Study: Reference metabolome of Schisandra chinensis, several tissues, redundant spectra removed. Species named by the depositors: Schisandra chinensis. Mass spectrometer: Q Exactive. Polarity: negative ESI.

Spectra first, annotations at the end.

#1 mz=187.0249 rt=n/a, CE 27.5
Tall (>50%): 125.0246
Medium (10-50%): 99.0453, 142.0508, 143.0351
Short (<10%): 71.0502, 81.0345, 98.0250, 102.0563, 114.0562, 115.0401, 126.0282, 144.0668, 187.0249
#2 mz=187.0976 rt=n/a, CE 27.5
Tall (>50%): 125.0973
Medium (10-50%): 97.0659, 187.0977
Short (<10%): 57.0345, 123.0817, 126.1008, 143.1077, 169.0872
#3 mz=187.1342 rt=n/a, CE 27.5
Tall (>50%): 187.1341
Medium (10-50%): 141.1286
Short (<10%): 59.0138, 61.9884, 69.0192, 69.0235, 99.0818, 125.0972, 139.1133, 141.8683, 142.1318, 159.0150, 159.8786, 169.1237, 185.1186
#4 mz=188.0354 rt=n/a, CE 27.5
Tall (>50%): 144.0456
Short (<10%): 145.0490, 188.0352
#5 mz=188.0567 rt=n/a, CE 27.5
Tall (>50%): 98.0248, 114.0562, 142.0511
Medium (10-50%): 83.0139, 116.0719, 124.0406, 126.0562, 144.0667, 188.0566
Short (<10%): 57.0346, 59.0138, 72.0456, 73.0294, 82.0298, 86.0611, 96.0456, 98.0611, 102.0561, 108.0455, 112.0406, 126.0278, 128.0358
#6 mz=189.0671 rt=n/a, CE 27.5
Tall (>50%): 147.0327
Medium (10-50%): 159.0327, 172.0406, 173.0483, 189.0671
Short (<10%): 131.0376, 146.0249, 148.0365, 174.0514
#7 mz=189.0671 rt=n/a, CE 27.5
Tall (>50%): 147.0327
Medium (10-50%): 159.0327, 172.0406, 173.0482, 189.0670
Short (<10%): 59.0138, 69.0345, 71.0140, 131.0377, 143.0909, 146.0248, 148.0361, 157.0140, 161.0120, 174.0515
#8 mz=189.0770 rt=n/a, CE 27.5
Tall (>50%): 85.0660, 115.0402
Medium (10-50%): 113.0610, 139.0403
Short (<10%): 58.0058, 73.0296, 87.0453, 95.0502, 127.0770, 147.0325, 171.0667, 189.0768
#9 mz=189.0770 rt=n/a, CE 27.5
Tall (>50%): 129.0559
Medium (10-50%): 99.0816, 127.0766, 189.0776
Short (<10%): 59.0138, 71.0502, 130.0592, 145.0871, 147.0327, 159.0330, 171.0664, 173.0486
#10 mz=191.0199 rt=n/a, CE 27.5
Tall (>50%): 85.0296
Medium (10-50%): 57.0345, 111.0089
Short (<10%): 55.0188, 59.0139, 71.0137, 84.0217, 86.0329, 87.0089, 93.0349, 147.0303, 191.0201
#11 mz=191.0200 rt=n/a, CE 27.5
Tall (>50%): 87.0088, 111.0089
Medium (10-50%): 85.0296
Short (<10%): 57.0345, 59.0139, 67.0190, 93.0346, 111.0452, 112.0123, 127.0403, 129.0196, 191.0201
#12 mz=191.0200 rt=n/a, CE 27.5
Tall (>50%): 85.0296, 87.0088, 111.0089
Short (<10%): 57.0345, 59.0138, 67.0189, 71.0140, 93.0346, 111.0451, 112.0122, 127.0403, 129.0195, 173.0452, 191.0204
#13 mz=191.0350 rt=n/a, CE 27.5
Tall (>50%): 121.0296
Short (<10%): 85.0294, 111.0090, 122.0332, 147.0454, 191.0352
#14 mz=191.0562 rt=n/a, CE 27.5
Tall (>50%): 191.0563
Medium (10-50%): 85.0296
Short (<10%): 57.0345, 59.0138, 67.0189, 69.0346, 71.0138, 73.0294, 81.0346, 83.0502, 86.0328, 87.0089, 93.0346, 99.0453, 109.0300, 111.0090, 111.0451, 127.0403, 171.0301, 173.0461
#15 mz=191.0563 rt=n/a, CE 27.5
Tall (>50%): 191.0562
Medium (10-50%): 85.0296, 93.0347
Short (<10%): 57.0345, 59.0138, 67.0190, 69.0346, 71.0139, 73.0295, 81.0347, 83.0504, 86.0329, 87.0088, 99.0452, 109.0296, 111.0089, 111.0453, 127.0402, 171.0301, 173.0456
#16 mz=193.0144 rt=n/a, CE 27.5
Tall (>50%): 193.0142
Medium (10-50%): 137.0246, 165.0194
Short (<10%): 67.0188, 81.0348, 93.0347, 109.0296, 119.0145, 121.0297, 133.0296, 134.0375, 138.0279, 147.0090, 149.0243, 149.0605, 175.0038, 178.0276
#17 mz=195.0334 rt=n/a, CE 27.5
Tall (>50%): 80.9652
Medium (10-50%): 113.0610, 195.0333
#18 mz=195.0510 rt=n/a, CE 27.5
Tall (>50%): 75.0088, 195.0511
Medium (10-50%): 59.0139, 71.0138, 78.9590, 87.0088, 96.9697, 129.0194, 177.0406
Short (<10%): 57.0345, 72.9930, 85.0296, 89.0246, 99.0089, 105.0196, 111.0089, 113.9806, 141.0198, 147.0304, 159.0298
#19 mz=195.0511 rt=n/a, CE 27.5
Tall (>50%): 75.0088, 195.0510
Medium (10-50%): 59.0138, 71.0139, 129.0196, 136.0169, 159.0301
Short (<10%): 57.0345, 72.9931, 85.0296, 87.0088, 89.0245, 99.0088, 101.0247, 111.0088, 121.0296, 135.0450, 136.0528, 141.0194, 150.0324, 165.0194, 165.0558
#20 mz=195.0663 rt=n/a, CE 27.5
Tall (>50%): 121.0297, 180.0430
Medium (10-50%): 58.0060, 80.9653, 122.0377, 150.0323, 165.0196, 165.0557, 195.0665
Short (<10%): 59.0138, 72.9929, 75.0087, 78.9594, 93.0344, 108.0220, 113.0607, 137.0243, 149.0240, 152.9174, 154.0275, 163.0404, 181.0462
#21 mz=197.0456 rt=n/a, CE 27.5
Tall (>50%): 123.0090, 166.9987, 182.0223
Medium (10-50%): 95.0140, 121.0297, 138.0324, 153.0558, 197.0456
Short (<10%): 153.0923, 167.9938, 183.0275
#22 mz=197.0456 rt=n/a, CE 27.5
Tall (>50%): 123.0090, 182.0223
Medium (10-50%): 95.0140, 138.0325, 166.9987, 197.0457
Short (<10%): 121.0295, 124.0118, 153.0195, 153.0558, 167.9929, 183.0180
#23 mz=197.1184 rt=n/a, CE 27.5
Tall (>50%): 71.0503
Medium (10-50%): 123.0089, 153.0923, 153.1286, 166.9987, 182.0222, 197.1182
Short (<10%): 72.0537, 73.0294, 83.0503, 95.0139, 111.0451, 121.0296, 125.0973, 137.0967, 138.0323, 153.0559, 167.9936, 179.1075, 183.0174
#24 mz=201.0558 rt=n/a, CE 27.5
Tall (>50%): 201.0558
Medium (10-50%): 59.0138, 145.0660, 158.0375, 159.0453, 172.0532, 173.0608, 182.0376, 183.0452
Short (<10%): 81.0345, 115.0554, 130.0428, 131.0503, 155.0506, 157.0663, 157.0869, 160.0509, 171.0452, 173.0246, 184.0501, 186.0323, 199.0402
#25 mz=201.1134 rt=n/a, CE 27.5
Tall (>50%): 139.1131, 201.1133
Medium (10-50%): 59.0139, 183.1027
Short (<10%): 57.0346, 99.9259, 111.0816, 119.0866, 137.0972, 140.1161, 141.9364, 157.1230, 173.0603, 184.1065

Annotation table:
1 (187.0249): Likely formula C7H8O6 ([M-H]-, ion C7H7O6-). Estimated probability 0.97.
Annotated peaks: m/z 81.0345 C5H5O- | m/z 99.0453 C5H7O2- | m/z 115.0401 C5H7O3- | m/z 125.0246 C6H5O3- | m/z 143.0351 C6H7O4- | m/z 187.0249 precursor
2 (187.0976): C9H16O4, seen as [M-H]-. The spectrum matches Azelaic acid, O=C(O)CCCCCCCC(=O)O (MSI level 2).
Annotated peaks: m/z 57.0345 C3H5O- | m/z 97.0659 C6H9O- | m/z 123.0817 C8H11O- | m/z 125.0973 C8H13O- | m/z 143.1077 C8H15O2- | m/z 169.0872 C9H13O3- | m/z 187.0977 precursor
3 (187.1342): The ion is C10H19O3-. Estimated probability 1.00.
Annotated peaks: m/z 59.0138 C2H3O2- | m/z 125.0972 C8H13O- | m/z 141.1286 C9H17O- | m/z 187.1341 precursor
4 (188.0354): Likely formula C10H7NO3 ([M-H]-, ion C10H6NO3-).
Annotated peaks: m/z 144.0456 C9H6NO- | m/z 188.0352 precursor
Structure candidates for C10H7NO3 [M-H]-, most likely first: Kynurenic acid, O=C(O)c1cc(=O)c2ccccc2[nH]1: 0.30 | alpha-cyano-4-hydroxycinnamic acid, N#CC(=Cc1ccc(O)cc1)C(=O)O: 0.06 | 8-hydroxy-2-quinolinecarboxylic acid, O=C(O)c1ccc2cccc(O)c2n1: 0.05 | 2-cyano-3-(3-hydroxyphenyl)-2-propenoic acid, N#CC(=Cc1cccc(O)c1)C(=O)O: 0.04 | other: 0.55
5 (188.0567): The ion is C7H10NO5-.
Annotated peaks: m/z 57.0346 C3H5O- | m/z 72.0456 C3H6NO- | m/z 82.0298 C4H4NO- | m/z 83.0139 C4H3O2- | m/z 86.0611 C4H8NO- | m/z 96.0456 C5H6NO- | m/z 98.0248 C4H4NO2- | m/z 98.0611 C5H8NO- | m/z 102.0561 C4H8NO2- | m/z 112.0406 C5H6NO2- | m/z 114.0562 C5H8NO2- | m/z 116.0719 C5H10NO2- | m/z 124.0406 C6H6NO2- | m/z 126.0562 C6H8NO2- | m/z 128.0358 C5H6NO3- | m/z 142.0511 C6H8NO3- | m/z 144.0667 C6H10NO3- | m/z 188.0566 precursor
6 (189.0671): Likely formula C10H10N2O2 ([M-H]-, ion C10H9N2O2-).
Annotated peaks: m/z 147.0327 C8H5NO2-• | m/z 159.0327 C9H5NO2-• | m/z 172.0406 C10H6NO2- | m/z 173.0483 C10H7NO2-• | m/z 189.0671 precursor
7 (189.0671): Likely formula C10H10N2O2 ([M-H]-, ion C10H9N2O2-).
Annotated peaks: m/z 59.0138 C2H3O2- | m/z 147.0327 C8H5NO2-• | m/z 159.0327 C9H5NO2-• | m/z 172.0406 C10H6NO2- | m/z 173.0482 C10H7NO2-• | m/z 189.0670 precursor
8 (189.0770): The ion is C8H13O5-. Estimated probability 1.00.
Annotated peaks: m/z 73.0296 C3H5O2- | m/z 85.0660 C5H9O- | m/z 113.0610 C6H9O2- | m/z 115.0402 C5H7O3- | m/z 127.0770 C7H11O2- | m/z 139.0403 C7H7O3- | m/z 171.0667 C8H11O4- | m/z 189.0768 precursor
9 (189.0770): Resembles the [M-H]- spectrum of 2-Isopropylmalic acid (CC(C)C(O)(CC(=O)O)C(=O)O, m/z 175.0612); the precursor differs by +CH2. 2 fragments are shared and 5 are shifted. Likely C8H14O5, observed as [M-H]-. Reads as one more CH2 (methylated form or homolog). The scaffold is a hypothesis.
Annotated peaks: m/z 59.0138 C2H3O2- | m/z 71.0502 C4H7O- | m/z 99.0816 C6H11O- | m/z 127.0766 C7H11O2- | m/z 129.0559 C6H9O3- | m/z 145.0871 C7H13O3- | m/z 171.0664 C8H11O4- | m/z 189.0776 precursor
10 (191.0199): Likely formula C6H8O7 ([M-H]-, ion C6H7O7-). Estimated probability 0.97.
Annotated peaks: m/z 57.0345 C3H5O- | m/z 59.0139 C2H3O2- | m/z 85.0296 C4H5O2- | m/z 87.0089 C3H3O3- | m/z 111.0089 C5H3O3- | m/z 191.0201 precursor
Structure candidates for C6H8O7 [M-H]-, most likely first: Citric acid, O=C(O)CC(O)(CC(=O)O)C(=O)O: 0.21 | galactaro-1,5-lactone, O=C1OC(C(=O)O)C(O)C(O)C1O: 0.21 | Glucaro-1,4-lactone, O=C1OC(C(O)C(=O)O)C(O)C1O: 0.18 | 2,3,4,5-tetrahydroxy-6-oxohex-2-enoic acid, O=CC(O)C(O)C(O)=C(O)C(=O)O: 0.07 | other: 0.33
11 (191.0200): Putatively Citric acid (C6H8O7, [M-H]-): C(C(=O)O)C(O)(CC(=O)O)C(=O)O Stereochemistry is not determined.
Annotated peaks: m/z 57.0345 C3H5O- | m/z 59.0139 C2H3O2- acetate or sugar cross-ring ion | m/z 67.0190 C4H3O- | m/z 85.0296 C4H5O2- | m/z 87.0088 C3H3O3- | m/z 111.0089 C5H3O3- | m/z 129.0196 C5H5O4- | m/z 191.0201 precursor
12 (191.0200): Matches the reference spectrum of Citric acid. Formula C6H8O7, ion [M-H]-, structure OC(CC(=O)O)(CC(=O)O)C(=O)O.
Annotated peaks: m/z 57.0345 C3H5O- | m/z 59.0138 C2H3O2- acetate or sugar cross-ring ion | m/z 67.0189 C4H3O- | m/z 85.0296 C4H5O2- | m/z 87.0088 C3H3O3- | m/z 111.0089 C5H3O3- | m/z 129.0195 C5H5O4- | m/z 191.0204 precursor
13 (191.0350): Likely formula C10H8O4 ([M-H]-, ion C10H7O4-). Estimated probability 0.96.
Annotated peaks: m/z 121.0296 C7H5O2- | m/z 147.0454 C9H7O2- | m/z 191.0352 precursor
14 (191.0562): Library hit: Quinic acid; C7H12O6; [M-H]-; O=C(O)C1(O)CC(O)C(O)C(O)C1.
Annotated peaks: m/z 57.0345 C3H5O- | m/z 59.0138 C2H3O2- acetate or sugar cross-ring ion | m/z 67.0189 C4H3O- | m/z 69.0346 C4H5O- | m/z 71.0138 C3H3O2- | m/z 73.0294 C3H5O2- | m/z 81.0346 C5H5O- | m/z 83.0502 C5H7O- | m/z 85.0296 C4H5O2- | m/z 87.0089 C3H3O3- | m/z 93.0346 C6H5O- | m/z 99.0453 C5H7O2- | m/z 109.0300 C6H5O2- | m/z 111.0451 C6H7O2- | m/z 127.0403 C6H7O3- | m/z 173.0461 C7H9O5- | m/z 191.0563 precursor
15 (191.0563): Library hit: Quinic acid; C7H12O6; [M-H]-; O=C(O)C1(O)CC(O)C(O)C(O)C1.
Annotated peaks: m/z 57.0345 C3H5O- | m/z 59.0138 C2H3O2- acetate or sugar cross-ring ion | m/z 67.0190 C4H3O- | m/z 69.0346 C4H5O- | m/z 71.0139 C3H3O2- | m/z 73.0295 C3H5O2- | m/z 81.0347 C5H5O- | m/z 83.0504 C5H7O- | m/z 85.0296 C4H5O2- | m/z 87.0088 C3H3O3- | m/z 93.0347 C6H5O- | m/z 99.0452 C5H7O2- | m/z 109.0296 C6H5O2- | m/z 111.0453 C6H7O2- | m/z 127.0402 C6H7O3- | m/z 173.0456 C7H9O5- | m/z 191.0562 precursor
16 (193.0144): The ion is C9H5O5-. Estimated probability 1.00.
Annotated peaks: m/z 93.0347 C6H5O- | m/z 109.0296 C6H5O2- | m/z 121.0297 C7H5O2- | m/z 137.0246 C7H5O3- | m/z 165.0194 C8H5O4- | m/z 193.0142 precursor
17 (195.0334): Likely formula C6H12O5S ([M-H]-, ion C6H11O5S-). Estimated probability 0.94.
Annotated peaks: m/z 80.9652 HO3S- | m/z 113.0610 C6H9O2- | m/z 195.0333 precursor
18 (195.0510): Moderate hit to Gluconic acid, O=C(O)C(O)C(O)C(O)C(O)CO; C6H12O7 as [M-H]-. The formula is firmer than the structure.
Annotated peaks: m/z 57.0345 C3H5O- | m/z 59.0139 C2H3O2- | m/z 71.0138 C3H3O2- | m/z 72.9930 C2HO3- | m/z 75.0088 C2H3O3- | m/z 85.0296 C4H5O2- | m/z 87.0088 C3H3O3- | m/z 89.0246 C3H5O3- | m/z 99.0089 C4H3O3- | m/z 129.0194 C5H5O4- | m/z 159.0298 C6H7O5- | m/z 177.0406 C6H9O6- | m/z 195.0511 precursor
19 (195.0511): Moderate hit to Gluconic acid, O=C(O)C(O)C(O)C(O)C(O)CO; C6H12O7 as [M-H]-. The formula is firmer than the structure.
Annotated peaks: m/z 57.0345 C3H5O- | m/z 59.0138 C2H3O2- | m/z 71.0139 C3H3O2- | m/z 72.9931 C2HO3- | m/z 75.0088 C2H3O3- | m/z 85.0296 C4H5O2- | m/z 87.0088 C3H3O3- | m/z 89.0245 C3H5O3- | m/z 99.0088 C4H3O3- | m/z 129.0196 C5H5O4- | m/z 159.0301 C6H7O5- | m/z 195.0510 precursor
20 (195.0663): The ion is C10H11O4-. Estimated probability 1.00.
Annotated peaks: m/z 59.0138 C2H3O2- | m/z 75.0087 C2H3O3- | m/z 121.0297 C7H5O2- | m/z 122.0377 C7H6O2-• | m/z 137.0243 C7H5O3- | m/z 150.0323 C8H6O3-• | m/z 165.0196 C8H5O4- | m/z 165.0557 C9H9O3- | m/z 180.0430 C9H8O4-• | m/z 195.0665 precursor
21 (197.0456): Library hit: Syringic acid; C9H10O5; [M-H]-; c1(OC)cc(C(=O)O)cc(OC)c1O. The spectrum does not separate it from 2-Hydroxy-3,4-Dimethoxybenzoic Acid (COc1ccc(C(=O)O)c(O)c1OC).
Annotated peaks: m/z 95.0140 C5H3O2- | m/z 121.0297 C7H5O2- | m/z 138.0324 C7H6O3-• | m/z 153.0558 C8H9O3- | m/z 182.0223 C8H6O5-• | m/z 197.0456 precursor
22 (197.0456): [M-H]- of Syringic acid (C9H10O5); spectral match. COc1cc(C(=O)O)cc(OC)c1O Could also be 2-Hydroxy-3,4-Dimethoxybenzoic Acid (COc1ccc(C(=O)O)c(O)c1OC).
Annotated peaks: m/z 95.0140 C5H3O2- | m/z 121.0295 C7H5O2- | m/z 138.0325 C7H6O3-• | m/z 153.0558 C8H9O3- | m/z 182.0223 C8H6O5-• | m/z 197.0457 precursor
23 (197.1184): The ion is C11H17O3-.
Annotated peaks: m/z 71.0503 C4H7O- | m/z 153.0923 C9H13O2- | m/z 153.1286 C10H17O- | m/z 197.1182 precursor
24 (201.0558): The ion is C12H9O3-.
Annotated peaks: m/z 59.0138 C2H3O2- | m/z 81.0345 C5H5O- | m/z 115.0554 C9H7- | m/z 131.0503 C9H7O- | m/z 145.0660 C10H9O- | m/z 155.0506 C11H7O- | m/z 157.0663 C11H9O- | m/z 158.0375 C10H6O2-• | m/z 159.0453 C10H7O2- | m/z 171.0452 C11H7O2- | m/z 172.0532 C11H8O2-• | m/z 173.0608 C11H9O2- | m/z 183.0452 C12H7O2- | m/z 201.0558 precursor
25 (201.1134): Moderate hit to Sebacic acid, O=C(O)CCCCCCCCC(=O)O; C10H18O4 as [M-H]-. The formula is firmer than the structure.
Annotated peaks: m/z 57.0346 C3H5O- | m/z 111.0816 C7H11O- | m/z 137.0972 C9H13O- | m/z 139.1131 C9H15O- | m/z 157.1230 C9H17O2- | m/z 183.1027 C10H15O3- | m/z 201.1133 precursor
